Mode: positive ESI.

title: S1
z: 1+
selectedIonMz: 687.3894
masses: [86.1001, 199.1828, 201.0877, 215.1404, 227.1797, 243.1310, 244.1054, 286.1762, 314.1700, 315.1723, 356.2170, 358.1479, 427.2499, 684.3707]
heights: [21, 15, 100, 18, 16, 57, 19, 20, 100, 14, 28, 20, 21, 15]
assignment: [null, "C11H23N2O+", "C8H13N2O4+", "C10H19N2O3+", "C17H23+", "C6H19N4O6+", null, null, "C9H24N5O7+", null, null, null, null, null]
Interpretation: Likely formula C31H54N6O11 ([M+H]+, ion C31H55N6O11+). Retention time: 4.1 min.

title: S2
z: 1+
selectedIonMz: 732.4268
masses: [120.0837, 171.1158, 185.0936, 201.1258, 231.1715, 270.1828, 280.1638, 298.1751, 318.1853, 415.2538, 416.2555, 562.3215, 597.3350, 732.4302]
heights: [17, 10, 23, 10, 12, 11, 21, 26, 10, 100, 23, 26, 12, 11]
assignment: [null, null, "C8H13N2O3+", "C9H17N2O3+", "C11H23N2O3+", "C13H24N3O3+", "C9H22N5O5+", "C9H24N5O6+", null, "C14H35N6O8+", null, null, null, "C36H58N7O9+ (precursor)"]
Interpretation: Likely formula C36H57N7O9 ([M+H]+, ion C36H58N7O9+). Retention time: 4.1 min.

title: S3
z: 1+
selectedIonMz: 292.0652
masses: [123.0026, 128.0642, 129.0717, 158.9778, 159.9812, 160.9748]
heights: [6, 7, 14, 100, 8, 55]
assignment: [null, null, "C10H9+", "C7H5Cl2+", null, null]
Interpretation: The ion is C16H16Cl2N+. Class: Tetralins. Retention time: 5.1 min.

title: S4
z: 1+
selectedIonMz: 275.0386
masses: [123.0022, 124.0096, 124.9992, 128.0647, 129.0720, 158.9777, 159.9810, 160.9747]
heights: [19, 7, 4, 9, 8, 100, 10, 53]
assignment: [null, null, null, null, null, "C7H5Cl2+", null, null]
Interpretation: The ion is C16H13Cl2+. Another ion of the same compound would help confirm this. Retention time: 5.1 min.

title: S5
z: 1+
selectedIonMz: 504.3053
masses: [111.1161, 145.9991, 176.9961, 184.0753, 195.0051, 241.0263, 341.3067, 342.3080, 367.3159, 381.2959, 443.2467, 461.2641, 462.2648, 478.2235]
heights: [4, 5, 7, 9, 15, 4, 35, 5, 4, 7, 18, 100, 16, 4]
assignment: [null, "C2H6NNaO3P+", null, null, "C3H9NaO6P+", null, "C21H41O3+", null, null, null, null, "C21H43NaO7P+", null, null]
Interpretation: [M+Na]+ of C23H48NO7P. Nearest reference: LPE 18:0; the fit is partial. The spectrum gives chain length, not branching or attachment site. Belongs to lysophosphatidylethanolamine. Retention time: 7.4 min.

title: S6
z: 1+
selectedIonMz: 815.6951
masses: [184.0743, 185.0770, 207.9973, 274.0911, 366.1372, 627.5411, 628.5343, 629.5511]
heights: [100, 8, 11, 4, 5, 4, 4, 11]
assignment: ["C5H15NO4P+", null, null, null, null, null, null, null]
Interpretation: Lipid: SM 42:1;O2 (C47H95N2O6P, [M+H]+). Sum composition; the individual chains are not resolved. Retention time: 7.6 min.

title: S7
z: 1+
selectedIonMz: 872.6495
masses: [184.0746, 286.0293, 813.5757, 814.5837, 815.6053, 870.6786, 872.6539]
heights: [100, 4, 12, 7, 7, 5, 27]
assignment: ["C5H15NO4P+", null, null, "C48H81NO7P+", "C49H84O7P+", null, "C52H91NO7P+ (precursor)"]
Interpretation: ether phosphatidylcholine; PC O-44:8; C52H90NO7P; [M+H]+. Only the total of carbons and double bonds is known. Retention time: 9.3 min.

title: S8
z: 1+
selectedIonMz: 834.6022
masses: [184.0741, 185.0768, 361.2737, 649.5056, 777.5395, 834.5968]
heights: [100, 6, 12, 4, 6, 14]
assignment: ["C5H15NO4P+", null, "C23H37O3+", null, null, "C48H85NO8P+ (precursor)"]
Interpretation: Lipid PC 40:6 (C48H84NO8P, [M+H]+); chains and positions are not fixed. Retention time: 10.2 min.

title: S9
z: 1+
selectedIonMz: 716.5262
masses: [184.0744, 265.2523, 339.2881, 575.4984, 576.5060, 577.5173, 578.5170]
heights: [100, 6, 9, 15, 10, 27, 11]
assignment: ["C5H15NO4P+", null, null, null, null, null, "C36H68NO4+"]
Interpretation: Likely formula C39H74NO8P ([M+H]+, ion C39H75NO8P+). Class: Glycerophospholipids. Retention time: 10.5 min.

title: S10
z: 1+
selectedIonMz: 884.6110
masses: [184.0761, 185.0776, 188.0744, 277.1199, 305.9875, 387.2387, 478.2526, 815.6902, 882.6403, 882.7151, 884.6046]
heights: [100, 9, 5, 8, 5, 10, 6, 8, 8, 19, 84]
assignment: ["C12H10NO+", null, null, "C12H22O5P+", null, null, "C29H37NO3P+", null, null, null, null]
Interpretation: Lipid: PC 44:9 (C52H86NO8P, [M+H]+). Retention time: 10.7 min.

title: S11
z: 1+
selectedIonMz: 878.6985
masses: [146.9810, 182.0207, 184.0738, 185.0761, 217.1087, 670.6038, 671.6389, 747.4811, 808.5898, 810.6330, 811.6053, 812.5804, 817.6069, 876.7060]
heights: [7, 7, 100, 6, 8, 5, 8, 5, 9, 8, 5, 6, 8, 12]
assignment: [null, null, "C5H15NO4P+", null, null, null, "C45H83O3+", null, null, null, null, null, null, null]
Interpretation: Lipid PC O-44:5 (C52H96NO7P, [M+H]+); chains and positions are not fixed. Retention time: 12.0 min.

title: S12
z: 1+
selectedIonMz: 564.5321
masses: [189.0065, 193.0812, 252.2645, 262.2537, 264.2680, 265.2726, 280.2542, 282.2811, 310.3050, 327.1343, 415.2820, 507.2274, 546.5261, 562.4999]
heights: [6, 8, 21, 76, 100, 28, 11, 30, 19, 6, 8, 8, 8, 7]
assignment: [null, null, null, "C18H32N+", null, null, null, "C18H36NO+", null, null, null, null, "C36H68NO2+", null]
Interpretation: [M+H]+ of Cer 36:2;O2, C36H69NO3 (rule-based lipid annotation). Retention time: 12.7 min.

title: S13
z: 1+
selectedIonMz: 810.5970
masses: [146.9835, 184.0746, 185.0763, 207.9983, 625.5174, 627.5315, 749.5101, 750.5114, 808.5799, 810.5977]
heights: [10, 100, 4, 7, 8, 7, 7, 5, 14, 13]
assignment: [null, "C5H15NO4P+", null, null, "C34H74O7P+", null, null, null, null, "C46H85NO8P+ (precursor)"]
Interpretation: Likely formula C46H84NO8P ([M+H]+, ion C46H85NO8P+). Class: Glycerophospholipids. Retention time: 13.2 min.

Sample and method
Source: Homo sapiens
Instrument: maXis
Preparation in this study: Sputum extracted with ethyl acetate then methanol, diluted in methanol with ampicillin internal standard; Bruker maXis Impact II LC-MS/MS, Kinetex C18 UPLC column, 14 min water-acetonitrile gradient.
Run details: clinical group: cystic fibrosis; method: Bruker maXis Impact II, C18 reversed-phase LC-MS/MS; material: sputum; extract: ethyl acetate and methanol
Dataset: Longitudinal CF Sputum Samples
